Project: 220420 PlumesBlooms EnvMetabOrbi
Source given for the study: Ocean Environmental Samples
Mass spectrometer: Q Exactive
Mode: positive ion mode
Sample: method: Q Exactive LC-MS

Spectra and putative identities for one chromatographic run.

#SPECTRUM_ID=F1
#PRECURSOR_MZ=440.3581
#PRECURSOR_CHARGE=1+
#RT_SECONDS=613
89.0598|100 <C4H9O2+>,
133.0859|54,
283.1751|25 <C12H27O7+>,
85.1013|20 <C6H13+>,
423.3323|20 <C22H47O7+ loss of NH3>,
177.1123|16 <C8H17O4+>,
229.2162|6 <C14H29O2+>,
107.0856|4,
95.0855|3,
195.1218|3
Interpretation: C22H50NO7+; most likely C22H46O7 as [M+NH4]+. No structure assigned.
Structure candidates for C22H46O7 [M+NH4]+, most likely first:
  0.45 CCCCCCCCCCOCCOCCOCCOCCOCCOCCO
  0.06 CC(C)CCCCCCCOCCOCCOCCOCCOCCOCCO
  0.49 not listed

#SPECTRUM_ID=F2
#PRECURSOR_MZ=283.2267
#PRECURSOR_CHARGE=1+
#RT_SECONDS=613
265.2165|100 <C17H29O2+ loss of H2O>,
109.1013|52 <C8H13+>,
95.0856|49 <C7H11+>,
107.0855|48 <C8H11+>,
121.1012|46 <C9H13+>,
265.1570|40,
81.0700|40 <C6H9+>,
223.1485|36,
133.1009|32,
237.1643|31
Interpretation: Ion formula C17H31O3+; adduct and structure open.

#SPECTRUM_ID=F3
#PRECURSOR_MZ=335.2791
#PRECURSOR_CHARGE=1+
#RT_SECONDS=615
89.0598|100,
133.0859|35,
195.1226|25 <C8H19O5+>,
85.1013|21 <C6H13+>,
121.1013|10 <C9H13+>,
317.2137|9,
109.1012|8 <C8H13+>,
81.0701|7 <C6H9+>,
95.0855|7 <C7H11+>,
93.0700|6 <C7H9+>
Interpretation: C18H39O5+; most likely C18H38O5 as [M+H]+. No structure assigned. Class: Organooxygen compounds.
Structure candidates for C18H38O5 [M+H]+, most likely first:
  0.30 2-[2-[2-(2-decoxyethoxy)ethoxy]ethoxy]ethanol, CCCCCCCCCCOCCOCCOCCOCCO
  0.07 2-[2-[2-[2-(3-methylnonoxy)ethoxy]ethoxy]ethoxy]ethanol, CCCCCCC(C)CCOCCOCCOCCOCCO
  0.06 2-[2-[2-[2-(8-methylnonoxy)ethoxy]ethoxy]ethoxy]ethanol, CC(C)CCCCCCCOCCOCCOCCOCCO
  0.03 2-[2-[2-[2-(7-methylnonoxy)ethoxy]ethoxy]ethoxy]ethanol, CCC(C)CCCCCCOCCOCCOCCOCCO
  0.54 not listed

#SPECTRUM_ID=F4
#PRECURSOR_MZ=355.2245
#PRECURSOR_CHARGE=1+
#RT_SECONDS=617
199.0730|100 <C6H16O5P+>,
98.9842|28 <H4O4P+>,
255.1356|26 <C10H24O5P+>,
101.0961|22 <C6H13O+>,
337.2162|22,
83.0857|20 <C6H11+>,
143.0104|16 <C2H8O5P+>,
299.1618|13 <C12H28O6P+ loss of C4H8>,
355.2260|11 <C16H36O6P+ (precursor)>,
124.9999|8 <C2H6O4P+>
Interpretation: C16H36O6P+; most likely C16H35O6P as [M+H]+. No structure assigned.
Structure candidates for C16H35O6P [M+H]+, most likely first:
  0.22 CCCCOCCOP(=O)(OCCCC)OCCOCCCC (in silico)
  0.78 not listed

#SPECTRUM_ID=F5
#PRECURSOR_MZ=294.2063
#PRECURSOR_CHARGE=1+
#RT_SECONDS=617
221.1170|100 <C13H17O3+ loss of C4H11N>,
203.1064|43,
161.0960|35 <C11H13O+>,
165.0545|19 <C9H9O3+>,
175.1116|9 <C12H15O+>,
179.1065|8 <C11H15O2+>,
277.1794|3
Interpretation: Ion formula C17H28NO3+; adduct and structure open. Class: Benzene and substituted derivatives.

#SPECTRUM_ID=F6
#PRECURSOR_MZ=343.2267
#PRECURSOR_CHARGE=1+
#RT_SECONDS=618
325.2162|100 <C22H29O2+ loss of H2O>,
215.1432|65 <C15H19O+>,
123.0804|27 <C8H11O+>,
343.2263|24 <C22H31O3+ (precursor)>,
197.1324|14 <C15H17+>,
240.2321|13,
233.1537|12 <C15H21O2+>,
105.0700|11 <C8H9+>,
95.0855|10 <C7H11+>,
81.0700|8 <C6H9+>
Interpretation: Ion formula C22H31O3+; adduct and structure open.

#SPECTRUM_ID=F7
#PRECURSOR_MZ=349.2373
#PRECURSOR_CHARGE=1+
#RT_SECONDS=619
109.1012|100 <C8H13+>,
161.0961|73 <C11H13O+>,
133.1011|61,
189.0909|52 <C12H13O2+>,
225.1121|46 <C12H17O4+>,
207.1015|43 <C12H15O3+>,
123.1167|28 <C9H15+>,
135.1167|25 <C10H15+>,
263.1641|23 <C16H23O3+ loss of C5H10O>,
147.0804|23 <C10H11O+>
Interpretation: Ion formula C21H33O4+; adduct and structure open.

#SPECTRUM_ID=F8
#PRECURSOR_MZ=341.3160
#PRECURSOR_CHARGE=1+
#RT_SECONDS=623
313.3214|100 <C19H41N2O+ loss of CO>,
212.1646|88 <C12H22NO2+>,
172.1696|45 <C10H22NO+>,
170.1540|38 <C10H20NO+>,
142.1591|37 <C9H20N+>,
341.3162|13 <C20H41N2O2+ (precursor)>,
184.1698|5 <C11H22NO+>
Interpretation: C20H41N2O2+; most likely C20H40N2O2 as [M+H]+. No structure assigned.

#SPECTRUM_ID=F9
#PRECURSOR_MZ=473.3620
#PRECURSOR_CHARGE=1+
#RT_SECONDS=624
473.3654|100 <C30H49O4+ (precursor)>,
237.1849|88 <C15H25O2+>,
137.0961|72 <C9H13O+>,
401.1742|37,
109.1012|30 <C8H13+>,
107.0856|28 <C8H11+>,
81.0700|27 <C6H9+>,
95.0855|24 <C7H11+>,
121.1012|23 <C9H13+>,
138.0998|23
Interpretation: Ion formula C30H49O4+; adduct and structure open.

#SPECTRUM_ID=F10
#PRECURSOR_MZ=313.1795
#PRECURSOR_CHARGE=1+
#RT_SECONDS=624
313.1801|100 <C20H25O3+ (precursor)>,
295.1695|26 <C20H23O2+ loss of H2O>,
161.0962|20 <C11H13O+>,
225.0907|17 <C15H13O2+ loss of C5H12O>,
107.0856|15 <C8H11+>,
119.0855|15 <C9H11+>,
133.1011|14,
172.1693|13,
109.1011|13 <C8H13+>,
137.0960|12 <C9H13O+>
Interpretation: Ion formula C20H25O3+; adduct and structure open.

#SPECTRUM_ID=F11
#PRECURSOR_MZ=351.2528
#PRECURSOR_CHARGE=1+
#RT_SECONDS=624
109.1012|100 <C8H13+>,
163.1116|59 <C11H15O+>,
107.0855|41 <C8H11+>,
191.1067|41 <C12H15O2+>,
121.1011|41 <C9H13+>,
181.1223|34 <C11H17O2+>,
209.1161|32,
227.1270|28 <C12H19O4+>,
145.1012|27,
81.0699|25 <C6H9+>
Interpretation: Ion formula C21H35O4+; adduct and structure open.

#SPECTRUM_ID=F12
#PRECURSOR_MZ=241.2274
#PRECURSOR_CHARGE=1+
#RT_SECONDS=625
112.0757|100 <C6H10NO+>,
156.1384|26 <C9H18NO+ loss of C5H11N>,
241.2275|13 <C14H29N2O+ (precursor)>,
100.0757|3,
157.1010|3,
199.1481|2,
213.1635|2,
171.1168|2
Interpretation: Ion formula C14H29N2O+; adduct and structure open.
Structure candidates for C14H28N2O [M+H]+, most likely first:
  0.30 N,N-dibutylpiperidine-1-carboxamide, CCCCN(CCCC)C(=O)N1CCCCC1
  0.70 not listed

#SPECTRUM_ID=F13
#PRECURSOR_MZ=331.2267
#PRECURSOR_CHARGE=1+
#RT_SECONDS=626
313.2161|100 <C21H29O2+ loss of H2O>,
233.1536|68 <C15H21O2+ loss of C6H10O>,
203.1431|57 <C14H19O+>,
123.0804|42 <C8H11O+>,
331.2271|30 <C21H31O3+ (precursor)>,
170.1078|29,
215.1430|25 <C15H19O+>,
169.1044|24,
111.0804|24 <C7H11O+>,
221.1533|22 <C14H21O2+>
Interpretation: Ion formula C21H31O3+; adduct and structure open.

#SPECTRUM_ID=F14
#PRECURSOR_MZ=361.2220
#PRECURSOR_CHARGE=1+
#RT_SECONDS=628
129.0181|100 <C5H5O4+>,
185.0808|41 <C9H13O4+>,
157.0132|6 <C6H5O5+>,
111.0076|5 <C5H3O3+>,
139.0026|4,
259.1536|2
Interpretation: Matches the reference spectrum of Tributyl citrate. Formula C18H32O7, ion [M+H]+, structure CCCCOC(=O)CC(O)(CC(=O)OCCCC)C(=O)OCCCC.

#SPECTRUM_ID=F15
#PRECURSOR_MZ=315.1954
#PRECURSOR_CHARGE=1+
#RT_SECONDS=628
315.1954|100 <C20H27O3+ (precursor)>,
259.1328|70 <C16H19O3+ loss of C4H8>,
203.0701|43 <C12H11O3+>,
215.1432|3,
297.2899|3,
121.1013|2,
107.0855|2,
157.1009|2,
255.1748|2,
173.0963|2
Interpretation: Ion formula C20H27O3+; adduct and structure open. May be an in-source fragment.

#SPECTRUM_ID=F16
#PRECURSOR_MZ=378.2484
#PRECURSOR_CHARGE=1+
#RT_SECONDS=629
129.0182|100 <C5H5O4+>,
185.0808|66 <C9H13O4+>,
259.1539|16 <C13H23O5+>,
157.0131|6 <C6H5O5+>,
111.0076|5 <C5H3O3+>,
139.0028|4
Interpretation: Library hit: Tributyl citrate; C18H32O7; [M+NH4]+; CCCCOC(=O)CC(O)(CC(=O)OCCCC)C(=O)OCCCC.

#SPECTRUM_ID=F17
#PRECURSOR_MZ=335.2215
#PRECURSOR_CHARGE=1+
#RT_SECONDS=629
317.2112|100 <C20H29O3+ loss of H2O>,
335.2240|17 <C20H31O4+ (precursor)>,
289.2165|10 <C19H29O2+ loss of CH2O2>,
233.1537|9 <C15H21O2+>,
261.1860|7,
165.0908|7 <C10H13O2+>,
191.1067|6 <C12H15O2+>,
137.0960|6 <C9H13O+>,
109.1013|5 <C8H13+>,
181.1225|5 <C11H17O2+>
Interpretation: C20H31O4+; most likely C20H30O4 as [M+H]+. No structure assigned.

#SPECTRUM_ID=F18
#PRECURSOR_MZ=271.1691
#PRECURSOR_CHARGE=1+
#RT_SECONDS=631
271.1691|100 <C18H23O2+ (precursor)>,
149.0962|14 <C10H13O+>,
151.0756|13 <C9H11O2+>,
163.1116|12 <C11H15O+>,
133.1010|11,
95.0855|10 <C7H11+>,
253.1597|10,
215.1070|9 <C14H15O2+ loss of C4H8>,
211.1480|9 <C16H19+ loss of C2H4O2>,
229.1588|6 <C16H21O+ loss of C2H2O>
Interpretation: Ion formula C18H23O2+; adduct and structure open.

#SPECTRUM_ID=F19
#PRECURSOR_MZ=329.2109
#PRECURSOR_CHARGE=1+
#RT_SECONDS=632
329.2113|100 <C21H29O3+ (precursor)>,
165.0911|48 <C10H13O2+>,
297.1852|19 <C20H25O2+ loss of CH4O>,
311.1988|10,
95.0855|10 <C7H11+>,
133.1011|10,
269.1904|8 <C19H25O+ loss of C2H4O2>,
105.0701|8 <C8H9+>,
107.0857|8 <C8H11+>,
137.0963|8 <C9H13O+>
Interpretation: Ion formula C21H29O3+; adduct and structure open.

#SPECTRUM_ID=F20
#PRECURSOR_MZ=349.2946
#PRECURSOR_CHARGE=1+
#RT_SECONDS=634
89.0598|100,
133.0859|40,
109.1013|36 <C8H13+>,
195.1227|26 <C8H19O5+>,
95.0854|23 <C7H11+>,
85.1014|21 <C6H13+>,
133.1011|21,
119.0859|20 <C9H11+>,
235.1327|19,
317.2108|18
Interpretation: C19H41O5+; most likely C19H40O5 as [M+H]+. No structure assigned. Class: Organooxygen compounds.
Structure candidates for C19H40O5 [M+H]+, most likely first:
  0.11 2-[2-[2-(2-undecoxyethoxy)ethoxy]ethoxy]ethanol, CCCCCCCCCCCOCCOCCOCCOCCO
  0.89 not listed

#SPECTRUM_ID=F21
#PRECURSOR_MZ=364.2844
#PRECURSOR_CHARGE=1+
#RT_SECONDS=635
144.1019|100 <C7H14NO2+>,
98.0964|35 <C6H12N+>,
116.1070|22 <C6H14NO+>,
346.2744|10 <C22H36NO2+ loss of H2O>,
126.0914|6 <C7H12NO+>,
213.1845|4 <C13H25O2+>,
86.0602|4,
318.2798|4,
336.2900|3,
81.0699|3
Interpretation: Ion formula C22H38NO3+; adduct and structure open.

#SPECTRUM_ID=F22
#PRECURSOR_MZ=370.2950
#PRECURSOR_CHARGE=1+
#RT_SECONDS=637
227.1279|100 <C12H19O4+>,
121.0648|65 <C8H9O+>,
165.0911|54 <C10H13O2+>,
89.0598|27,
85.1013|20 <C6H13+>,
133.0859|19,
93.0699|9 <C7H9+>,
139.0754|7 <C8H11O2+>,
209.1171|5,
147.0806|4
Interpretation: C21H40NO4+; most likely C21H36O4 as [M+NH4]+. No structure assigned. Class: Phenol ethers.
Structure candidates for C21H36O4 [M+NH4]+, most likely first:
  0.29 CCCCCCC(C)(C)c1ccc(OCCOCCOCCO)cc1
  0.71 not listed

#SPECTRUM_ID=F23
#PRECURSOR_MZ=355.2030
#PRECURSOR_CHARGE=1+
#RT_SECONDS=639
175.0155|100 <C6H8O4P+>,
355.2027|65 <C19H32O4P+ (precursor)>,
229.0625|47 <C10H14O4P+>,
85.1013|11 <C6H13+>,
301.1564|9 <C15H26O4P+ loss of C4H6>,
187.0154|5 <C7H8O4P+>
Interpretation: C19H32O4P+; most likely C19H31O4P as [M+H]+. No structure assigned.

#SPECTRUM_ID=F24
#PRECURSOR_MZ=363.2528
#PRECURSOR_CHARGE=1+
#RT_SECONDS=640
261.1850|100 <C17H25O2+>,
193.1223|10 <C12H17O2+>,
109.0649|7 <C7H9O+>,
151.0754|6 <C9H11O2+>,
85.0649|6 <C5H9O+>,
135.0804|3
Interpretation: Ion formula C22H35O4+; adduct and structure open.

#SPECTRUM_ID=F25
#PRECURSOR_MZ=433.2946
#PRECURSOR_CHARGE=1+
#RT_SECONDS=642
143.0703|100 <C7H11O3+>,
83.0493|23 <C5H7O+>,
125.0596|18 <C7H9O2+>,
97.0648|13 <C6H9O+>,
95.0855|11 <C7H11+>,
135.1167|10 <C10H15+>,
81.0700|10 <C6H9+>,
93.0699|9 <C7H9+>,
119.0854|9 <C9H11+>,
107.0856|8 <C8H11+>
Interpretation: Ion formula C26H41O5+; adduct and structure open.

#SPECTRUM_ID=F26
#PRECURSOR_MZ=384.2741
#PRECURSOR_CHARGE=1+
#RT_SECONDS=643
117.0546|100 <C5H9O3+>,
255.1227|49 <C13H19O5+>,
177.0910|14 <C11H13O2+>,
149.0962|10 <C10H13O+>,
121.0648|7 <C8H9O+>,
133.0648|6 <C9H9O+>,
165.0906|3,
135.0806|3,
105.0697|2,
121.1012|2
Interpretation: Ion formula C21H38NO5+; adduct and structure open.

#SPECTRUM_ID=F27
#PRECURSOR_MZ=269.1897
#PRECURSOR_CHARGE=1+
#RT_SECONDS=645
269.1899|100 <C19H25O+ (precursor)>,
95.0856|15 <C7H11+>,
133.1012|9,
175.1118|9 <C12H15O+ loss of C7H10>,
213.1275|5 <C15H17O+ loss of C4H8>,
147.0804|4 <C10H11O+>,
149.0961|4 <C10H13O+>,
227.1431|3 <C16H19O+ loss of C3H6>,
173.1325|3 <C13H17+ loss of C6H8O>,
121.1011|2 <C9H13+>
Interpretation: Ion formula C19H25O+; adduct and structure open.

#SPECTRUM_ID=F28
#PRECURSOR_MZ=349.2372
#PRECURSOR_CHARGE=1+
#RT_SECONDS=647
109.1012|100 <C8H13+>,
149.0963|69 <C10H13O+>,
161.0961|67 <C11H13O+>,
133.1011|57,
189.0909|40 <C12H13O2+>,
225.1122|38 <C12H17O4+>,
207.1013|38 <C12H15O3+>,
135.1169|27 <C10H15+>,
123.1167|22 <C9H15+>,
269.1530|22 <C18H21O2+ loss of C3H12O2>
Interpretation: Ion formula C21H33O4+; adduct and structure open.

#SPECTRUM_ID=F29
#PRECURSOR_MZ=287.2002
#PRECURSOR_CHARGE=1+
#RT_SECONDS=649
287.2005|100 <C19H27O2+ (precursor)>,
191.1430|39 <C13H19O+ loss of C6H8O>,
123.0804|14 <C8H11O+>,
181.1223|12 <C11H17O2+>,
135.1167|8 <C10H15+>,
135.0804|8 <C9H11O+>,
163.1118|8 <C11H15O+>,
95.0855|7 <C7H11+>,
107.0855|4 <C8H11+>,
121.1012|4 <C9H13+>
Interpretation: Ion formula C19H27O2+; adduct and structure open.

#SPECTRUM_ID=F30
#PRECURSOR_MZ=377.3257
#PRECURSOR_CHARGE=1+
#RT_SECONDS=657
89.0597|100,
195.1226|72 <C8H19O5+>,
133.0861|46,
177.1119|12,
314.2645|11,
151.0964|9 <C6H15O4+>,
107.0700|7 <C4H11O3+>,
314.3007|7,
85.1012|5 <C6H13+>,
176.1520|4
Interpretation: C21H45O5+; most likely C21H44O5 as [M+H]+. No structure assigned.
Structure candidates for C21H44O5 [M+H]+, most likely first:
  0.43 2-[2-[2-(2-tridecoxyethoxy)ethoxy]ethoxy]ethanol, CCCCCCCCCCCCCOCCOCCOCCOCCO
  0.05 2-[2-[2-[2-(11-methyldodecoxy)ethoxy]ethoxy]ethoxy]ethanol, CC(C)CCCCCCCCCCOCCOCCOCCOCCO
  0.52 not listed

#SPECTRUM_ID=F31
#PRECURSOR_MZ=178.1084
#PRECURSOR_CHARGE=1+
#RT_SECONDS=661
137.0822|100 <C6H9N4+ loss of C2H3N>,
161.0822|74 <C8H9N4+ loss of NH3>,
178.1086|60 <C8H12N5+ (precursor)>,
95.0604|34 <C5H7N2+ loss of C3H5N3>,
96.0556|31 <C4H6N3+ loss of C4H6N2>,
136.0870|25 <C7H10N3+ loss of CH2N2>,
120.0558|19 <C6H6N3+ loss of C2H6N2>,
110.0713|18 <C5H8N3+ loss of C3H4N2>,
151.0978|15 <C7H11N4+ loss of HCN>,
124.0869|14 <C6H10N3+ loss of C2H2N2>
Interpretation: Ion formula C8H12N5+; adduct and structure open.

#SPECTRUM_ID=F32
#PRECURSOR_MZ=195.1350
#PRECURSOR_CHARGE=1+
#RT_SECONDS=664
154.1087|100 <C6H12N5+ loss of C2H3N>,
178.1087|59 <C8H12N5+ loss of NH3>,
113.0822|34 <C4H9N4+ loss of C4H6N2>,
195.1355|29 <C8H15N6+ (precursor)>,
137.0823|22 <C6H9N4+ loss of C2H6N2>,
161.0822|16,
89.0598|5,
179.0928|4,
84.0558|2,
108.0555|2
Interpretation: Ion formula C8H15N6+; adduct and structure open.

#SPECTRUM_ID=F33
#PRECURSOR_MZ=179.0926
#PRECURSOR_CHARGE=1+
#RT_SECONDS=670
137.0822|100 <C6H9N4+ loss of C2H2O>,
95.0604|26 <C5H7N2+ loss of C3H4N2O>,
97.0397|24 <C4H5N2O+ loss of C4H6N2>,
179.0931|21 <C8H11N4O+ (precursor)>,
138.0661|6 <C6H8N3O+ loss of C2H3N>,
122.0713|4 <C6H8N3+ loss of C2H3NO>,
110.0711|4 <C5H8N3+ loss of C3H3NO>,
120.0558|4,
138.1026|3,
162.0853|3
Interpretation: Ion formula C8H11N4O+; adduct and structure open.

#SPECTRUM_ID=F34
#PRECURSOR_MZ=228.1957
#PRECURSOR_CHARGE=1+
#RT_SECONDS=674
95.0855|100 <C7H11+>,
175.1482|76 <C13H19+ loss of 2 H2O + NH3>,
109.1012|61 <C8H13+>,
83.0856|37 <C6H11+>,
81.0700|36 <C6H9+>,
193.1588|33 <C13H21O+ loss of H2O + NH3>,
97.1012|28 <C7H13+>,
133.1013|25,
228.1965|18 <C13H26NO2+ (precursor)>,
119.0856|16 <C9H11+>
Interpretation: Ion formula C13H26NO2+; adduct and structure open.

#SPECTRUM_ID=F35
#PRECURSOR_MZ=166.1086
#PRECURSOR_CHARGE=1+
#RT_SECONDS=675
125.0822|100 <C5H9N4+ loss of C2H3N>,
166.1088|31 <C7H12N5+ (precursor)>,
149.0820|17 <C7H9N4+ loss of NH3>,
124.0870|11 <C6H10N3+ loss of CH2N2>,
83.0241|5,
84.0274|3,
125.0548|2
Interpretation: Ion formula C7H12N5+; adduct and structure open.

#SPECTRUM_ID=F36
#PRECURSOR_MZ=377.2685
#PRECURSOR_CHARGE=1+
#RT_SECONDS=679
345.2423|100 <C22H33O3+ loss of CH4O>,
191.1066|67 <C12H15O2+>,
135.1169|55 <C10H15+>,
231.1589|53 <C12H23O4+>,
261.1851|47 <C17H25O2+>,
153.1275|32 <C10H17O+>,
289.2160|24 <C19H29O2+ loss of C4H8O2>,
377.2694|20 <C23H37O4+ (precursor)>,
163.1115|17 <C11H15O+>,
203.1428|16 <C14H19O+>
Interpretation: C23H37O4+; most likely C23H36O4 as [M+H]+. No structure assigned.

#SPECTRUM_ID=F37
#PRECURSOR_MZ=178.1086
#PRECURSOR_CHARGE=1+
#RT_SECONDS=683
137.0822|100 <C6H9N4+ loss of C2H3N>,
161.0822|71 <C8H9N4+ loss of NH3>,
178.1085|58 <C8H12N5+ (precursor)>,
95.0604|33 <C5H7N2+ loss of C3H5N3>,
96.0557|30 <C4H6N3+ loss of C4H6N2>,
110.0714|21 <C5H8N3+ loss of C3H4N2>,
120.0556|19 <C6H6N3+ loss of C2H6N2>,
136.0869|19 <C7H10N3+ loss of CH2N2>,
151.0979|12 <C7H11N4+ loss of HCN>,
124.0868|9 <C6H10N3+ loss of C2H2N2>
Interpretation: Ion formula C8H12N5+; adduct and structure open.

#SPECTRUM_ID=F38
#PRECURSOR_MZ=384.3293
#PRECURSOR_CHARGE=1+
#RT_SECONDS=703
319.2997|100 <C22H39O+ loss of CH7NS>,
95.0855|83 <C7H11+>,
81.0700|73 <C6H9+>,
109.1012|62 <C8H13+>,
83.0857|47 <C6H11+>,
97.1012|47 <C7H13+>,
336.3259|45 <C22H42NO+ loss of CH4S>,
301.2895|44 <C22H37+ loss of CH9NOS>,
123.1168|33 <C9H15+>,
135.1168|29 <C10H15+>
Interpretation: C23H46NOS+; most likely C23H45NOS as [M+H]+. No structure assigned.
